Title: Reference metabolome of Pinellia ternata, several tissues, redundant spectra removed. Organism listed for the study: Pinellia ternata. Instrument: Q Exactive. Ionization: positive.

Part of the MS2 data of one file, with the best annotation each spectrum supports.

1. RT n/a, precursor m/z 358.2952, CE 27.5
55.0552 (4)
57.0344 (5) C3H5O+
67.0551 (7) C5H7+
69.0707 (6) C5H9+
70.0659 (3)
72.0816 (5) C4H10N+
79.0549 (4) C6H7+
81.0705 (12) C6H9+
86.0971 (99) C5H12N+
93.0703 (4)
95.0860 (8) C7H11+
97.0655 (3)
98.0969 (14) C6H12N+
105.0703 (3)
121.1013 (3)
142.1228 (11) C8H16NO+
199.1805 (33)
227.1754 (19)
244.1542 (5) C12H22NO4+ (C8H18 lost)
245.1860 (6)
340.2845 (7) C20H38NO3+ (H2O lost)
358.2952 (100) C20H40NO4+ (precursor)
The ion is C20H40NO4+.

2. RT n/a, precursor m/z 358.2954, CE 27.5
55.0551 (4) C4H7+
57.0344 (3) C3H5O+
58.0660 (3) C3H8N+
67.0550 (5) C5H7+
69.0707 (5) C5H9+
72.0815 (4) C4H10N+
81.0706 (14) C6H9+
86.0971 (16) C5H12N+
93.0705 (3) C7H9+
95.0861 (10) C7H11+
97.0653 (3) C6H9O+
97.1018 (2) C7H13+
98.0969 (13) C6H12N+
105.0701 (3) C8H9+
137.0597 (3) C8H9O2+
142.1227 (13) C8H16NO+
147.1168 (3) C11H15+
153.0548 (3) C8H9O3+
199.1805 (6)
219.1016 (3)
340.2846 (3) C20H38NO3+ (H2O lost)
358.2952 (100) C20H40NO4+ (precursor)
The ion is C20H40NO4+.

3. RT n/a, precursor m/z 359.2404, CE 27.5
60.0565 (9)
70.0659 (73) C4H8N+
71.0499 (6) C4H7O+
72.0816 (11) C4H10N+
84.0814 (12) C5H10N+
85.0291 (8) C4H5O2+
86.0971 (36) C5H12N+
112.0872 (19) C5H10N3+
115.0869 (5) C5H11N2O+
116.0710 (6) C5H10NO2+
127.0393 (5) C6H7O3+
145.0497 (4) C6H9O4+
147.1128 (5) C6H15N2O2+
157.1336 (5) C8H17N2O+
163.0390 (14) C9H7O3+ (C6H24N6O lost)
175.1190 (12) C6H15N4O2+ (C9H16N2O2 lost)
181.0498 (8) C9H9O4+ (C6H22N6 lost)
183.1492 (5) C10H19N2O+ (C5H12N4O3 lost)
225.1710 (10) C11H21N4O+ (C4H10N2O3 lost)
246.1564 (5) C9H20N5O3+ (C6H11NO lost)
342.2138 (5) C15H28N5O4+ (NH3 lost)
359.2387 (100) C15H31N6O4+ (precursor)
Likely formula C15H30N6O4 ([M+H]+, ion C15H31N6O4+). Class: Polypeptides.
Candidates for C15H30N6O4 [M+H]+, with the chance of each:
- Arg-Leu-Ala, CC(C)CC(NC(=O)C(N)CCCN=C(N)N)C(=O)NC(C)C(=O)O, p=0.16
- Arg-Ile-Ala, CCC(C)C(NC(=O)C(N)CCCN=C(N)N)C(=O)NC(C)C(=O)O, p=0.09
- not listed, p=0.75

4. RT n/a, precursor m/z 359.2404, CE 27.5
60.0565 (9)
70.0659 (73) C4H8N+
71.0499 (6) C4H7O+
72.0816 (11) C4H10N+
84.0814 (12) C5H10N+
85.0291 (8) C4H5O2+
86.0971 (36) C5H12N+
112.0872 (19) C5H10N3+
115.0869 (5) C5H11N2O+
116.0710 (6) C5H10NO2+
127.0393 (5) C6H7O3+
145.0497 (4) C6H9O4+
147.1128 (5) C6H15N2O2+
157.1336 (5) C8H17N2O+
163.0390 (14) C9H7O3+ (C6H24N6O lost)
175.1190 (12) C6H15N4O2+ (C9H16N2O2 lost)
181.0498 (8) C9H9O4+ (C6H22N6 lost)
183.1492 (5) C10H19N2O+ (C5H12N4O3 lost)
225.1710 (10) C11H21N4O+ (C4H10N2O3 lost)
246.1564 (5) C9H20N5O3+ (C6H11NO lost)
342.2138 (5) C15H28N5O4+ (NH3 lost)
359.2387 (100) C15H31N6O4+ (precursor)
Likely formula C15H30N6O4 ([M+H]+, ion C15H31N6O4+). Class: Polypeptides.
Candidates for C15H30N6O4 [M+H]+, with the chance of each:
- Arg-Leu-Ala, CC(C)CC(NC(=O)C(N)CCCN=C(N)N)C(=O)NC(C)C(=O)O, p=0.16
- Arg-Ile-Ala, CCC(C)C(NC(=O)C(N)CCCN=C(N)N)C(=O)NC(C)C(=O)O, p=0.09
- not listed, p=0.75

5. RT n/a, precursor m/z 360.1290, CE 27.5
69.0707 (3)
70.0660 (10)
72.0816 (2)
84.0815 (4)
85.0291 (4)
86.0971 (29)
87.1002 (2)
121.0289 (2)
132.1021 (2)
133.0281 (2)
141.1022 (3)
144.1020 (5)
149.0234 (100) C8H5O3+
150.0271 (3)
155.1179 (3)
163.0391 (71) C9H7O3+ (C6H15NO6 lost)
181.0496 (36) C9H9O4+ (C6H13NO5 lost)
183.1130 (2)
200.1394 (11)
201.1424 (4)
228.1342 (3)
229.1179 (2)
The ion is C15H22NO9+. Class: Organooxygen compounds.

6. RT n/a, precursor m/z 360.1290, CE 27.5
61.0292 (1)
85.0290 (5) C4H5O2+
86.0969 (1)
89.0392 (4)
97.0289 (2)
107.0495 (2)
117.0337 (6) C8H5O+
135.0442 (13) C8H7O2+
145.0285 (12) C9H5O2+
163.0390 (100) C9H7O3+ (C6H15NO6 lost)
164.0422 (3)
180.0871 (2)
181.0496 (47) C9H9O4+ (C6H13NO5 lost)
182.0525 (2)
The ion is C15H22NO9+. Class: Organooxygen compounds.

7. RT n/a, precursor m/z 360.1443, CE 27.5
70.0659 (26) C4H8N+
72.0815 (6) C4H10N+
81.0706 (4)
84.0815 (6) C5H10N+
86.0971 (8) C5H12N+
121.0650 (3)
123.0443 (19) C7H7O2+
128.1071 (10) C7H14NO+
147.0441 (8) C9H7O2+
163.0753 (13) C10H11O2+ (C9H11NO4 lost)
165.0549 (4)
173.0598 (7) C11H9O2+ (C8H13NO4 lost)
179.0701 (5) C10H11O3+ (C9H11NO3 lost)
190.0862 (11) C11H12NO2+ (C8H10O4 lost)
191.0703 (58) C11H11O3+ (C8H11NO3 lost)
208.0968 (100) C11H14NO3+ (C8H8O3 lost)
209.1003 (4)
247.1110 (4)
325.1069 (5) C19H17O5+ (H2O + NH3 lost)
342.1338 (4)
342.2638 (8)
360.1448 (32) C19H22NO6+ (precursor)
The ion is C19H22NO6+. Class: Flavonoids.

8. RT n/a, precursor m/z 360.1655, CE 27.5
55.0186 (5) C3H3O+
57.0343 (3)
58.0660 (2)
61.0293 (3)
69.0342 (7) C4H5O+
81.0706 (3)
85.0291 (26) C4H5O2+
93.0704 (5) C7H9+
97.0288 (7) C5H5O2+
98.9847 (2)
103.0545 (6) C8H7+
107.0497 (3)
121.0650 (16) C8H9O+
127.0389 (11) C6H7O3+
131.0495 (3)
140.0468 (23) C7H8O3+•
145.0497 (11) C6H9O4+
149.0600 (16) C9H9O2+
153.0546 (10) C8H9O3+
163.0752 (3)
181.0859 (100) C10H13O3+ (C6H13NO5 lost)
182.0895 (5)
Likely formula C16H22O8 ([M+NH4]+, ion C16H26NO8+). Class: Organooxygen compounds.

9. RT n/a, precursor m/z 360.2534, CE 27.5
58.0660 (6) C3H8N+
67.0550 (3) C5H7+
70.0658 (2) C4H8N+
72.0815 (7) C4H10N+
79.0550 (3) C6H7+
81.0343 (2) C5H5O+
81.0705 (3) C6H9+
84.0814 (26) C5H10N+
91.0548 (18) C7H7+
93.0704 (6) C7H9+
95.0498 (3) C6H7O+
95.0863 (2) C7H11+
97.0655 (3) C6H9O+
105.0339 (44) C7H5O+
105.0701 (2) C8H9+
110.0968 (10) C7H12N+
117.0700 (2) C9H9+
128.1072 (21) C7H14NO+
129.0700 (8) C10H9+
171.1168 (10) C13H15+ (C9H19NO3 lost)
342.2440 (7) C22H32NO2+ (H2O lost)
360.2532 (100) C22H34NO3+ (precursor)
Likely formula C22H33NO3 ([M+H]+, ion C22H34NO3+).

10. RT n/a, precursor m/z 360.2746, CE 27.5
55.0551 (18) C4H7+
67.0551 (27) C5H7+
69.0706 (19) C5H9+
71.0499 (34) C4H7O+
72.0816 (58)
79.0550 (27) C6H7+
81.0706 (26) C6H9+
91.0547 (25) C7H7+
93.0705 (31) C7H9+
95.0496 (19) C6H7O+
95.0862 (15) C7H11+
98.0969 (100)
107.0859 (17) C8H11+
109.0654 (13) C7H9O+
109.1016 (19) C8H13+
121.1016 (23) C9H13+
131.0857 (12) C10H11+
153.1275 (16) C10H17O+
156.1384 (72) C9H18NO+
173.1176 (34) C9H17O3+ (C10H21NO2 lost)
275.2012 (21) C18H27O2+ (CH11NO3 lost)
342.2974 (17)
The ion is C19H38NO5+. Class: Fatty Acyls.

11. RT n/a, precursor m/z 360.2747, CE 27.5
58.0660 (3)
84.0813 (4) C5H10N+
85.0291 (1)
86.0606 (1)
86.0971 (1)
96.0813 (1)
98.0969 (1)
108.0812 (9) C7H10N+
126.0915 (18) C7H12NO+
128.1071 (2)
144.1019 (100) C7H14NO2+
145.1055 (2)
360.2742 (58) C19H38NO5+ (precursor)
Ion formula probably C19H38NO5+.

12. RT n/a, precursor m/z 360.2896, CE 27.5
55.0550 (1)
57.0344 (1)
69.0706 (1)
72.0815 (4) C4H10N+
79.0549 (2)
81.0705 (4) C6H9+
91.0548 (44) C7H7+
97.0653 (2)
98.0969 (13) C6H12N+
99.0807 (1)
105.0703 (6) C8H9+
117.0702 (26) C9H9+
119.0857 (1)
121.0650 (2) C8H9O+
124.1125 (1)
129.0700 (10) C10H9+
131.0853 (2) C10H11+
142.1227 (13) C8H16NO+
143.0856 (11) C11H11+
185.1329 (7) C14H17+ (C9H21NO2 lost)
342.2787 (1)
360.2895 (100) C23H38NO2+ (precursor)
Likely formula C23H37NO2 ([M+H]+, ion C23H38NO2+).

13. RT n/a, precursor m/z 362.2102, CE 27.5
56.0504 (39) C3H6N+
61.0115 (36) C2H5S+
70.0659 (58) C4H8N+
71.0862 (9) C5H11+
72.0815 (29) C4H10N+
86.0971 (68) C5H12N+
95.0861 (8) C7H11+
98.0969 (9) C6H12N+
104.0533 (53) C4H10NS+
110.0970 (6) C7H12N+
116.0710 (11) C5H10NO2+
120.0810 (17) C8H10N+
124.1124 (9) C8H14N+
155.1179 (8) C8H15N2O+
169.1335 (8) C9H17N2O+ (C7H15NO3S lost)
172.1156 (44) C9H18NS+ (C7H14N2O4 lost)
203.1210 (9) C9H19N2OS+ (C7H13NO3 lost)
217.1369 (100) C10H21N2OS+ (C6H11NO3 lost)
231.1703 (15) C11H23N2O3+ (C5H9NOS lost)
245.1319 (42) C11H21N2O2S+ (C5H11NO2 lost)
263.1391 (13)
344.2451 (11)
Likely formula C16H31N3O4S ([M+H]+, ion C16H32N3O4S+). Class: Carboxylic acids and derivatives.

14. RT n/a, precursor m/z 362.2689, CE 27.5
55.0551 (15) C4H7+
67.0550 (35) C5H7+
69.0706 (28) C5H9+
70.0659 (19) C4H8N+
74.0972 (15) C4H12N+
79.0549 (28) C6H7+
81.0705 (43) C6H9+
91.0548 (95) C7H7+
93.0704 (29) C7H9+
95.0860 (45) C7H11+
97.0653 (22) C6H9O+
105.0340 (47) C7H5O+
107.0858 (19) C8H11+
117.0703 (41) C9H9+
131.0856 (69) C10H11+
135.1171 (15) C10H15+
142.0863 (58) C7H12NO2+
145.1008 (21) C11H13+
165.1277 (15) C11H17O+ (C11H19NO2 lost)
281.2252 (18)
316.2635 (100) C21H34NO+ (CH2O2 lost)
344.2586 (70) C22H34NO2+ (H2O lost)
The ion is C22H36NO3+.

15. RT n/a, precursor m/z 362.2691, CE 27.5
55.0551 (2) C4H7+
56.0504 (2) C3H6N+
67.0551 (2) C5H7+
70.0660 (3) C4H8N+
79.0551 (2) C6H7+
81.0705 (3) C6H9+
84.0815 (5) C5H10N+
91.0547 (4) C7H7+
93.0704 (2) C7H9+
95.0860 (2) C7H11+
96.0814 (3) C6H10N+
105.0340 (13) C7H5O+
108.0813 (2) C7H10N+
110.0969 (7) C7H12N+
114.0917 (4) C6H12NO+
117.0702 (2) C9H9+
123.0443 (2) C7H7O2+
128.1072 (23) C7H14NO+
326.2478 (13) C22H32NO+ (2 H2O lost)
344.2585 (45) C22H34NO2+ (H2O lost)
345.2616 (4)
362.2689 (100) C22H36NO3+ (precursor)
The ion is C22H36NO3+.

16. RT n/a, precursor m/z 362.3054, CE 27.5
57.0344 (9) C3H5O+
57.0707 (4) C4H9+
67.0550 (5) C5H7+
69.0706 (4) C5H9+
70.0659 (12)
72.0815 (7)
81.0705 (6) C6H9+
88.0763 (5)
91.0548 (22) C7H7+
95.0861 (5) C7H11+
98.0969 (19)
99.0809 (3) C6H11O+
102.0918 (4)
117.0702 (11) C9H9+
131.0856 (15) C10H11+
132.1020 (5)
142.1227 (7)
146.1176 (5)
256.2634 (9) C16H34NO+ (C7H6O lost)
300.2896 (21)
344.2937 (8)
362.3064 (100) C23H40NO2+ (precursor)
The ion is C23H40NO2+.

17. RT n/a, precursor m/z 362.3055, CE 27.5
55.0552 (3) C4H7+
58.0660 (6) C3H8N+
67.0551 (5) C5H7+
70.0659 (4) C4H8N+
72.0816 (12) C4H10N+
81.0706 (5) C6H9+
84.0814 (7) C5H10N+
88.0762 (2) C4H10NO+
91.0548 (20) C7H7+
95.0498 (3) C6H7O+
95.0860 (4) C7H11+
98.0970 (6) C6H12N+
102.0918 (6) C5H12NO+
110.0970 (3) C7H12N+
117.0702 (8) C9H9+
126.0915 (3) C7H12NO+
128.1070 (5) C7H14NO+
131.0857 (10) C10H11+
144.1020 (10) C7H14NO2+
344.2520 (6)
344.2923 (3)
362.3053 (100) C23H40NO2+ (precursor)
The ion is C23H40NO2+.

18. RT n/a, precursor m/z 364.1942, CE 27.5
55.0188 (11) C3H3O+
55.0551 (9) C4H7+
95.0860 (7) C7H11+
111.0808 (13) C7H11O+
112.0219 (17) C5H6NS+
118.0655 (13) C8H8N+
124.0217 (8) C6H6NS+
126.0374 (14) C6H8NS+
132.0809 (10) C9H10N+
138.0373 (12) C7H8NS+
150.0374 (9) C8H8NS+
164.0166 (8) C8H6NOS+
178.0323 (17) C9H8NOS+ (C11H22O2 lost)
208.1160 (7) C12H18NS+ (C8H12O3 lost)
234.0950 (9) C13H16NOS+ (C7H14O2 lost)
236.1106 (13) C13H18NOS+ (C7H12O2 lost)
252.1054 (9) C13H18NO2S+ (C7H12O lost)
318.1878 (9)
328.1729 (7) C20H26NOS+ (2 H2O lost)
336.1994 (32) C19H30NO2S+ (CO lost)
346.1836 (29) C20H28NO2S+ (H2O lost)
364.1942 (100) C20H30NO3S+ (precursor)
Likely formula C20H29NO3S ([M+H]+, ion C20H30NO3S+).

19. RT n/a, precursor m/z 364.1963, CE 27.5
67.0551 (5) C5H7+
69.0708 (6) C5H9+
70.0659 (7)
73.0292 (5) C3H5O2+
79.0549 (10) C6H7+
81.0705 (13) C6H9+
85.0290 (16) C4H5O2+
91.0549 (9) C7H7+
93.0704 (65) C7H9+
95.0133 (7) C5H3O2+
95.0860 (28) C7H11+
107.0860 (100) C8H11+
109.1017 (5) C8H13+
113.0239 (6) C5H5O3+
128.1074 (5)
135.1169 (98) C10H15+
141.0183 (24) C6H5O4+
153.1274 (85) C10H17O+
159.0289 (6) C6H7O5+
293.1393 (5) C16H21O5+ (H9NO3 lost)
311.1502 (5) C16H23O6+ (2 H2O + NH3 lost)
346.2389 (5)
The ion is C16H30NO8+.

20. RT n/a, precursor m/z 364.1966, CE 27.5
61.0293 (11) C2H5O2+
67.0549 (8) C5H7+
69.0343 (28) C4H5O+
70.0658 (9)
79.0549 (9) C6H7+
81.0705 (10) C6H9+
85.0291 (100) C4H5O2+
86.0971 (15)
87.0447 (14) C4H7O2+
93.0704 (17) C7H9+
95.0861 (15) C7H11+
97.0289 (27) C5H5O2+
115.0393 (15) C5H7O3+
120.0811 (26)
121.1015 (25) C9H13+
123.0442 (9) C7H7O2+
127.0391 (22) C6H7O3+
128.1071 (18)
139.1118 (28) C9H15O+
145.0497 (33) C6H9O4+
180.1019 (12) C10H14NO2+ (C6H16O6 lost)
346.2366 (15)
The ion is C16H30NO8+.

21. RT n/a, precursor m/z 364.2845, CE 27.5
57.0343 (3) C3H5O+
58.0660 (3) C3H8N+
67.0550 (6) C5H7+
69.0706 (5) C5H9+
72.0815 (9) C4H10N+
79.0548 (9) C6H7+
81.0705 (8) C6H9+
84.0814 (12) C5H10N+
91.0547 (9) C7H7+
93.0703 (6) C7H9+
95.0496 (3) C6H7O+
95.0859 (5) C7H11+
97.0653 (4) C6H9O+
98.0969 (12) C6H12N+
105.0702 (4) C8H9+
107.0495 (9) C7H7O+
119.0855 (3) C9H11+
128.1072 (5) C7H14NO+
142.1226 (7) C8H16NO+
147.0804 (4) C10H11O+
346.2737 (17) C22H36NO2+ (H2O lost)
364.2842 (100) C22H38NO3+ (precursor)
Likely formula C22H37NO3 ([M+H]+, ion C22H38NO3+).

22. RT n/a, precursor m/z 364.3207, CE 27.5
55.0551 (3) C4H7+
57.0344 (4) C3H5O+
58.0660 (7) C3H8N+
67.0550 (8) C5H7+
69.0707 (4) C5H9+
70.0659 (2) C4H8N+
72.0815 (29) C4H10N+
81.0705 (9) C6H9+
84.0815 (4) C5H10N+
85.0891 (3)
91.0548 (35) C7H7+
95.0860 (6) C7H11+
98.0969 (10) C6H12N+
105.0702 (4) C8H9+
109.1015 (4) C8H13+
117.0702 (6) C9H9+
131.0856 (7) C10H11+
328.2990 (10)
346.2726 (5)
346.3102 (37) C23H40NO+ (H2O lost)
347.3136 (3)
364.3210 (100) C23H42NO2+ (precursor)
Likely formula C23H41NO2 ([M+H]+, ion C23H42NO2+).

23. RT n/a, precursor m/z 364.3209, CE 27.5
55.0551 (3) C4H7+
57.0344 (3) C3H5O+
58.0660 (4) C3H8N+
67.0550 (6) C5H7+
69.0706 (3) C5H9+
70.0659 (3) C4H8N+
72.0815 (30) C4H10N+
81.0705 (8) C6H9+
84.0814 (4) C5H10N+
85.0892 (3)
91.0548 (32) C7H7+
95.0861 (6) C7H11+
98.0969 (10) C6H12N+
105.0702 (4) C8H9+
109.1016 (4) C8H13+
117.0701 (6) C9H9+
131.0856 (7) C10H11+
328.2992 (12) C23H38N+ (2 H2O lost)
346.2735 (3)
346.3102 (40) C23H40NO+ (H2O lost)
347.3140 (3)
364.3209 (100) C23H42NO2+ (precursor)
Likely formula C23H41NO2 ([M+H]+, ion C23H42NO2+).

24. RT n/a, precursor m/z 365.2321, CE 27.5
55.0551 (34) C4H7+
57.0344 (20) C3H5O+
67.0551 (40) C5H7+
69.0343 (14) C4H5O+
69.0707 (62) C5H9+
79.0549 (32) C6H7+
81.0706 (36) C6H9+
91.0548 (40) C7H7+
93.0704 (25) C7H9+
95.0861 (19) C7H11+
97.0290 (14) C5H5O2+
97.1017 (21) C7H13+
105.0703 (20) C8H9+
107.0859 (18) C8H11+
109.1014 (17) C8H13+
119.0857 (15) C9H11+
125.0964 (17) C8H13O+
131.0859 (14) C10H11+
223.1328 (23) C13H19O3+ (C8H14O2 lost)
273.1845 (22) C18H25O2+ (C3H8O3 lost)
291.1955 (100) C18H27O3+ (C3H6O2 lost)
365.2314 (95) C21H33O5+ (precursor)
The ion is C21H33O5+.

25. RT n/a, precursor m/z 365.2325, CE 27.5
57.0344 (44) C3H5O+
58.0660 (13)
67.0551 (51) C5H7+
69.0708 (14) C5H9+
79.0549 (24) C6H7+
81.0705 (24) C6H9+
85.0655 (34) C5H9O+
91.0548 (27) C7H7+
93.0705 (26) C7H9+
95.0497 (57) C6H7O+
95.0861 (16) C7H11+
105.0704 (17) C8H9+
107.0860 (14) C8H11+
109.0652 (50) C7H9O+
113.0601 (100) C6H9O2+
131.0857 (16) C10H11+
135.0806 (30) C9H11O+
217.1590 (12) C15H21O+ (C6H12O4 lost)
273.1851 (23) C18H25O2+ (C3H8O3 lost)
291.1955 (45) C18H27O3+ (C3H6O2 lost)
347.2775 (12)
365.2314 (35) C21H33O5+ (precursor)
The ion is C21H33O5+.
